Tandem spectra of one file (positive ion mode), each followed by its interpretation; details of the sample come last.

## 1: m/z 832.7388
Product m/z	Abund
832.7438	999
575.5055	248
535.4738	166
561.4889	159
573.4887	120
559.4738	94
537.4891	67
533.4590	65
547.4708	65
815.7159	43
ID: Lipid: TG 49:3 (C52H94O6, [M+NH4]+). Retention time: 603 s.
Fragment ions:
  m/z 533.4590 C34H61O4+
  m/z 535.4738 C34H63O4+
  m/z 537.4891 C34H65O4+
  m/z 547.4708 C35H63O4+
  m/z 559.4738 C36H63O4+
  m/z 561.4889 C36H65O4+
  m/z 573.4887 C37H65O4+
  m/z 575.5055 C37H67O4+
  m/z 815.7159 C52H95O6+ (NH3 lost)
  m/z 832.7438 C52H98NO6+ (precursor)

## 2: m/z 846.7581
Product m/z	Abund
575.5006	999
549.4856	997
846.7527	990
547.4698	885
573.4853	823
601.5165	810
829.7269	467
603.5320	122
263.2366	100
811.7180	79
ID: Lipid: TG 50:3 (C53H96O6, [M+NH4]+). Retention time: 606 s.
Fragment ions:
  m/z 263.2366 C18H31O+
  m/z 547.4698 C35H63O4+
  m/z 549.4856 C35H65O4+
  m/z 573.4853 C37H65O4+
  m/z 575.5006 C37H67O4+
  m/z 601.5165 C39H69O4+
  m/z 603.5320 C39H71O4+
  m/z 811.7180 C53H95O5+ (H2O + NH3 lost)
  m/z 829.7269 C53H97O6+ (NH3 lost)
  m/z 846.7527 C53H100NO6+ (precursor)

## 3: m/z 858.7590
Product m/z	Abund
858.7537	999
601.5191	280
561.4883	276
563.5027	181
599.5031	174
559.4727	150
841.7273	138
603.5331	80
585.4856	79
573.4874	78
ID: Lipid: TG 51:4 (C54H96O6, [M+NH4]+). Retention time: 606 s.
Fragment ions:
  m/z 559.4727 C36H63O4+
  m/z 561.4883 C36H65O4+
  m/z 563.5027 C36H67O4+
  m/z 573.4874 C37H65O4+
  m/z 585.4856 C38H65O4+
  m/z 599.5031 C39H67O4+
  m/z 601.5191 C39H69O4+
  m/z 603.5331 C39H71O4+
  m/z 841.7273 C54H97O6+ (NH3 lost)
  m/z 858.7537 C54H100NO6+ (precursor)

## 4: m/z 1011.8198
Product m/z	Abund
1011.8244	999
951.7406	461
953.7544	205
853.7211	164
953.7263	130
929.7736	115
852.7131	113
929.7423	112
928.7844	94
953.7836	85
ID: Unassigned. Retention time: 607 s.

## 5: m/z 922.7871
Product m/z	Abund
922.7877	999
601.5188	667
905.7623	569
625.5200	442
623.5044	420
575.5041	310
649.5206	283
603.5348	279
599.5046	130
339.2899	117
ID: triacylglycerol; TG 56:7; C59H100O6; [M+NH4]+. Sum composition; the individual chains are not resolved. Retention time: 609 s.
Fragment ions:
  m/z 339.2899 C21H39O3+
  m/z 575.5041 C37H67O4+
  m/z 599.5046 C39H67O4+
  m/z 601.5188 C39H69O4+
  m/z 603.5348 C39H71O4+
  m/z 623.5044 C41H67O4+
  m/z 625.5200 C41H69O4+
  m/z 649.5206 C43H69O4+
  m/z 905.7623 C59H101O6+ (NH3 lost)
  m/z 922.7877 C59H104NO6+ (precursor)

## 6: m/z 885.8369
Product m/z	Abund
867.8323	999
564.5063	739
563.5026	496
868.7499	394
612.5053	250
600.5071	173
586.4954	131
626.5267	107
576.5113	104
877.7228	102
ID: No annotation. Retention time: 614 s.

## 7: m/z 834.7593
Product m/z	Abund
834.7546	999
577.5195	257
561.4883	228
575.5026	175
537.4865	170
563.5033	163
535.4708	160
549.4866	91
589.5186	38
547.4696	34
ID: triacylglycerol; TG 49:2; C52H96O6; [M+NH4]+. Retention time: 616 s.
Fragment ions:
  m/z 535.4708 C34H63O4+
  m/z 537.4865 C34H65O4+
  m/z 547.4696 C35H63O4+
  m/z 549.4866 C35H65O4+
  m/z 561.4883 C36H65O4+
  m/z 563.5033 C36H67O4+
  m/z 575.5026 C37H67O4+
  m/z 577.5195 C37H69O4+
  m/z 589.5186 C38H69O4+
  m/z 834.7546 C52H100NO6+ (precursor)

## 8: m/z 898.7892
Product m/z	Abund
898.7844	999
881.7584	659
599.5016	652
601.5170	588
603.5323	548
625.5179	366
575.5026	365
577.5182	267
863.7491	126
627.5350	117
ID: Level 3: TG 54:5 | C57H100O6 | [M+NH4]+. Retention time: 616 s.
Fragment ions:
  m/z 575.5026 C37H67O4+
  m/z 577.5182 C37H69O4+
  m/z 599.5016 C39H67O4+
  m/z 601.5170 C39H69O4+
  m/z 603.5323 C39H71O4+
  m/z 625.5179 C41H69O4+
  m/z 627.5350 C41H71O4+
  m/z 863.7491 C57H99O5+ (H2O + NH3 lost)
  m/z 881.7584 C57H101O6+ (NH3 lost)
  m/z 898.7844 C57H104NO6+ (precursor)

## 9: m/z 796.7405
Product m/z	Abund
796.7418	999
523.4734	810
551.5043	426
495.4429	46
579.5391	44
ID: Level 3: TG 46:0 | C49H94O6 | [M+NH4]+. Sum composition; the individual chains are not resolved. Retention time: 618 s.
Fragment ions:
  m/z 495.4429 C31H59O4+
  m/z 523.4734 C33H63O4+
  m/z 551.5043 C35H67O4+
  m/z 796.7418 C49H98NO6+ (precursor)

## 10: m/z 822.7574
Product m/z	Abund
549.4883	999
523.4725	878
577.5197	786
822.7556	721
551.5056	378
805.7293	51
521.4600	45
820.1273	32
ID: Level 3: TG 48:1 | C51H96O6 | [M+NH4]+. Only the total of carbons and double bonds is known. Retention time: 618 s.
Fragment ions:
  m/z 523.4725 C33H63O4+
  m/z 549.4883 C35H65O4+
  m/z 551.5056 C35H67O4+
  m/z 577.5197 C37H69O4+
  m/z 805.7293 C51H97O6+ (NH3 lost)
  m/z 822.7556 C51H100NO6+ (precursor)

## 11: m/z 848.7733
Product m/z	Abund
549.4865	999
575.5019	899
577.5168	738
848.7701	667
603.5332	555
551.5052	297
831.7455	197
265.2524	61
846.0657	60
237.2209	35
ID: Level 3: TG 50:2 | C53H98O6 | [M+NH4]+. Retention time: 618 s.
Fragment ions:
  m/z 265.2524 C18H33O+
  m/z 549.4865 C35H65O4+
  m/z 551.5052 C35H67O4+
  m/z 575.5019 C37H67O4+
  m/z 577.5168 C37H69O4+
  m/z 603.5332 C39H71O4+
  m/z 831.7455 C53H99O6+ (NH3 lost)
  m/z 848.7701 C53H102NO6+ (precursor)

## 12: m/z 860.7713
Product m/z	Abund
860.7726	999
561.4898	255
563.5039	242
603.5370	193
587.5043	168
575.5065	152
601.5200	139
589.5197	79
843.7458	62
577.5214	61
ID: triacylglycerol; TG 51:3; C54H98O6; [M+NH4]+. Only the total of carbons and double bonds is known. Retention time: 619 s.
Fragment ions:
  m/z 561.4898 C36H65O4+
  m/z 563.5039 C36H67O4+
  m/z 575.5065 C37H67O4+
  m/z 577.5214 C37H69O4+
  m/z 587.5043 C38H67O4+
  m/z 589.5197 C38H69O4+
  m/z 601.5200 C39H69O4+
  m/z 603.5370 C39H71O4+
  m/z 843.7458 C54H99O6+ (NH3 lost)
  m/z 860.7726 C54H102NO6+ (precursor)

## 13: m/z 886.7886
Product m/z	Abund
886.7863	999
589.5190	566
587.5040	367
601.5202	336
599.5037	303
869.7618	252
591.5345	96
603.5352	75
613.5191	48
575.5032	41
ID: triacylglycerol; TG 53:4; C56H100O6; [M+NH4]+. Retention time: 619 s.
Fragment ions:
  m/z 575.5032 C37H67O4+
  m/z 587.5040 C38H67O4+
  m/z 589.5190 C38H69O4+
  m/z 591.5345 C38H71O4+
  m/z 599.5037 C39H67O4+
  m/z 601.5202 C39H69O4+
  m/z 603.5352 C39H71O4+
  m/z 613.5191 C40H69O4+
  m/z 869.7618 C56H101O6+ (NH3 lost)
  m/z 886.7863 C56H104NO6+ (precursor)

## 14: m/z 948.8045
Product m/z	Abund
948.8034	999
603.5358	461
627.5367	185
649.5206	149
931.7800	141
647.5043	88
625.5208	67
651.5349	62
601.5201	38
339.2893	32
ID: Level 3: TG 58:8 | C61H102O6 | [M+NH4]+. Sum composition; the individual chains are not resolved. Retention time: 619 s.
Fragment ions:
  m/z 339.2893 C21H39O3+
  m/z 601.5201 C39H69O4+
  m/z 603.5358 C39H71O4+
  m/z 625.5208 C41H69O4+
  m/z 627.5367 C41H71O4+
  m/z 647.5043 C43H67O4+
  m/z 649.5206 C43H69O4+
  m/z 651.5349 C43H71O4+
  m/z 931.7800 C61H103O6+ (NH3 lost)
  m/z 948.8034 C61H106NO6+ (precursor)

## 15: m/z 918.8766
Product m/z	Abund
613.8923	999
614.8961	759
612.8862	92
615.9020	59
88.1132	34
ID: No confident match or formula. Retention time: 622 s.

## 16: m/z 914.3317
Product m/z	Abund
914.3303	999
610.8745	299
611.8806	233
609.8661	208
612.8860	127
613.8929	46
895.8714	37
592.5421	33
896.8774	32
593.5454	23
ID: No annotation. Retention time: 627 s.

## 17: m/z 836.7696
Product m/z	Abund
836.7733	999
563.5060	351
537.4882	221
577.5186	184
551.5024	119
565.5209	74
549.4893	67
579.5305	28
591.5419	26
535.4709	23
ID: Lipid: TG 49:1 (C52H98O6, [M+NH4]+). Sum composition; the individual chains are not resolved. Retention time: 629 s.
Fragment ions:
  m/z 535.4709 C34H63O4+
  m/z 537.4882 C34H65O4+
  m/z 549.4893 C35H65O4+
  m/z 551.5024 C35H67O4+
  m/z 563.5060 C36H67O4+
  m/z 565.5209 C36H69O4+
  m/z 577.5186 C37H69O4+
  m/z 836.7733 C52H102NO6+ (precursor)

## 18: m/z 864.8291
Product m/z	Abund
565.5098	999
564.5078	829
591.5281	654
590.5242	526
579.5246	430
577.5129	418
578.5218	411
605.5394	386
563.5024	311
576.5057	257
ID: Unassigned. Retention time: 629 s.

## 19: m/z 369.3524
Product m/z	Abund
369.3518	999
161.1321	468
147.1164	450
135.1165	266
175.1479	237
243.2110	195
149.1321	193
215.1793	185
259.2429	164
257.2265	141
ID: Ion formula C27H45+; adduct and structure open. Likely class: Steroids and steroid derivatives. (p = 1.00). Retention time: 631 s.
Fragment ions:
  m/z 135.1165 C10H15+
  m/z 147.1164 C11H15+
  m/z 149.1321 C11H17+
  m/z 161.1321 C12H17+
  m/z 175.1479 C13H19+
  m/z 215.1793 C16H23+
  m/z 243.2110 C18H27+
  m/z 257.2265 C19H29+
  m/z 259.2429 C19H31+
  m/z 369.3518 C27H45+ (precursor)

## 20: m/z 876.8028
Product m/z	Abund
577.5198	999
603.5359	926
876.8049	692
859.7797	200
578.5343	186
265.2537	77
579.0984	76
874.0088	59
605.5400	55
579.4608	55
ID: triacylglycerol; TG 52:2; C55H102O6; [M+NH4]+. Retention time: 631 s.
Fragment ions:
  m/z 265.2537 C18H33O+
  m/z 577.5198 C37H69O4+
  m/z 579.4608 C35H63O6+
  m/z 603.5359 C39H71O4+
  m/z 859.7797 C55H103O6+ (NH3 lost)
  m/z 876.8049 C55H106NO6+ (precursor)

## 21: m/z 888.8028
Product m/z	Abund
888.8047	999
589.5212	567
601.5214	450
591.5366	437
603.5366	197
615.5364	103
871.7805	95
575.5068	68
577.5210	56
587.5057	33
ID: [M+NH4]+ of TG 53:3, C56H102O6 (rule-based lipid annotation). Retention time: 631 s.
Fragment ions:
  m/z 575.5068 C37H67O4+
  m/z 577.5210 C37H69O4+
  m/z 587.5057 C38H67O4+
  m/z 589.5212 C38H69O4+
  m/z 591.5366 C38H71O4+
  m/z 601.5214 C39H69O4+
  m/z 603.5366 C39H71O4+
  m/z 615.5364 C40H71O4+
  m/z 871.7805 C56H103O6+ (NH3 lost)
  m/z 888.8047 C56H106NO6+ (precursor)

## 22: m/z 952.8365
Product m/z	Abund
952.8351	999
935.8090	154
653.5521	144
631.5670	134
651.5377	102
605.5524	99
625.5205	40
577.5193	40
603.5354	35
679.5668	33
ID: [M+NH4]+ of TG 58:6, C61H106O6 (rule-based lipid annotation). Retention time: 635 s.
Fragment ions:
  m/z 577.5193 C37H69O4+
  m/z 603.5354 C39H71O4+
  m/z 605.5524 C39H73O4+
  m/z 625.5205 C41H69O4+
  m/z 631.5670 C41H75O4+
  m/z 651.5377 C43H71O4+
  m/z 653.5521 C43H73O4+
  m/z 679.5668 C45H75O4+
  m/z 935.8090 C61H107O6+ (NH3 lost)
  m/z 952.8351 C61H110NO6+ (precursor)

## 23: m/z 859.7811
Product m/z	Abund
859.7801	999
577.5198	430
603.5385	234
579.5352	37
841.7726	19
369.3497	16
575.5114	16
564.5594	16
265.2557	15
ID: Ion C55H103O6+, likely [M+H]+ of C55H102O6; structure open. (p = 0.99). Retention time: 636 s.
Fragment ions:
  m/z 577.5198 C37H69O4+
  m/z 579.5352 C37H71O4+
  m/z 603.5385 C39H71O4+
  m/z 859.7801 C55H103O6+ (precursor)

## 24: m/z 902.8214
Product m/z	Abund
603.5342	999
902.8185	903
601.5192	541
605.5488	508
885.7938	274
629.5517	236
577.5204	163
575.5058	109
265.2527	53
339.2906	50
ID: Lipid: TG 54:3 (C57H104O6, [M+NH4]+). Only the total of carbons and double bonds is known. Retention time: 637 s.
Fragment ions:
  m/z 265.2527 C18H33O+
  m/z 339.2906 C21H39O3+
  m/z 575.5058 C37H67O4+
  m/z 577.5204 C37H69O4+
  m/z 601.5192 C39H69O4+
  m/z 603.5342 C39H71O4+
  m/z 605.5488 C39H73O4+
  m/z 629.5517 C41H73O4+
  m/z 885.7938 C57H105O6+ (NH3 lost)
  m/z 902.8185 C57H108NO6+ (precursor)

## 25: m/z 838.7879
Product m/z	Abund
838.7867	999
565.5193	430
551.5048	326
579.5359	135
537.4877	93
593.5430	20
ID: triacylglycerol; TG 49:0; C52H100O6; [M+NH4]+. Retention time: 639 s.
Fragment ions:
  m/z 537.4877 C34H65O4+
  m/z 551.5048 C35H67O4+
  m/z 565.5193 C36H69O4+
  m/z 579.5359 C37H71O4+
  m/z 838.7867 C52H104NO6+ (precursor)

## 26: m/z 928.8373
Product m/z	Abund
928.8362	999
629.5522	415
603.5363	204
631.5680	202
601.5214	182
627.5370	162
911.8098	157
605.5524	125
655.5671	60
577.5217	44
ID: Level 3: TG 56:4 | C59H106O6 | [M+NH4]+. Retention time: 639 s.
Fragment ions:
  m/z 577.5217 C37H69O4+
  m/z 601.5214 C39H69O4+
  m/z 603.5363 C39H71O4+
  m/z 605.5524 C39H73O4+
  m/z 627.5370 C41H71O4+
  m/z 629.5522 C41H73O4+
  m/z 631.5680 C41H75O4+
  m/z 655.5671 C43H75O4+
  m/z 911.8098 C59H107O6+ (NH3 lost)
  m/z 928.8362 C59H110NO6+ (precursor)

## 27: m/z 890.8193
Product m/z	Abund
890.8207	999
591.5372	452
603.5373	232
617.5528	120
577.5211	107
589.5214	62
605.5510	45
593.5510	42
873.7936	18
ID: triacylglycerol; TG 53:2; C56H104O6; [M+NH4]+. Retention time: 645 s.
Fragment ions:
  m/z 577.5211 C37H69O4+
  m/z 589.5214 C38H69O4+
  m/z 591.5372 C38H71O4+
  m/z 593.5510 C38H73O4+
  m/z 603.5373 C39H71O4+
  m/z 605.5510 C39H73O4+
  m/z 617.5528 C40H73O4+
  m/z 890.8207 C56H108NO6+ (precursor)

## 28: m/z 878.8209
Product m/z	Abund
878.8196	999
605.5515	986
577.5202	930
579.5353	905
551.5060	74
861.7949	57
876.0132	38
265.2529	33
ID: Level 3: TG 52:1 | C55H104O6 | [M+NH4]+. Retention time: 647 s.
Fragment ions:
  m/z 551.5060 C35H67O4+
  m/z 577.5202 C37H69O4+
  m/z 579.5353 C37H71O4+
  m/z 605.5515 C39H73O4+
  m/z 861.7949 C55H105O6+ (NH3 lost)
  m/z 878.8196 C55H108NO6+ (precursor)

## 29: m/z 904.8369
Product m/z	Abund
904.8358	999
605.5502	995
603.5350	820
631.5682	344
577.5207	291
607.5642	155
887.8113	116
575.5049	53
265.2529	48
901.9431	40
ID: Lipid: TG 54:2 (C57H106O6, [M+NH4]+). Retention time: 649 s.
Fragment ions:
  m/z 265.2529 C18H33O+
  m/z 575.5049 C37H67O4+
  m/z 577.5207 C37H69O4+
  m/z 603.5350 C39H71O4+
  m/z 605.5502 C39H73O4+
  m/z 607.5642 C39H75O4+
  m/z 631.5682 C41H75O4+
  m/z 887.8113 C57H107O6+ (NH3 lost)
  m/z 904.8358 C57H110NO6+ (precursor)

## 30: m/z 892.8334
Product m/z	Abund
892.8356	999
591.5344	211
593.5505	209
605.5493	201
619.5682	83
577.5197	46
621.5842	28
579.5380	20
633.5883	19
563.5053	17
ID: [M+NH4]+ of TG 53:1, C56H106O6 (rule-based lipid annotation). Retention time: 655 s.
Fragment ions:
  m/z 563.5053 C36H67O4+
  m/z 577.5197 C37H69O4+
  m/z 579.5380 C37H71O4+
  m/z 591.5344 C38H71O4+
  m/z 593.5505 C38H73O4+
  m/z 605.5493 C39H73O4+
  m/z 619.5682 C40H75O4+
  m/z 621.5842 C40H77O4+
  m/z 892.8356 C56H110NO6+ (precursor)

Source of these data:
Sample origin: Homo sapiens
Study design: Plasma from patients in an intensive weight management clinic was profiled by untargeted metabolomics. Patients differed in glycemic status (normoglycemic, pre-diabetic, diabetic) and in the presence of neuropathy. The design supports comparing these groups.
Material: plasma
Neuropathy: no neuropathy
Clinical group: Pre-diabetic
Method: reversed-phase LC-MS QTOF positive mode
Title: Metabolomics Workbench ST000744 - GNPS - Metabolomics of intensive weight management clinic (IWMC) weight loss
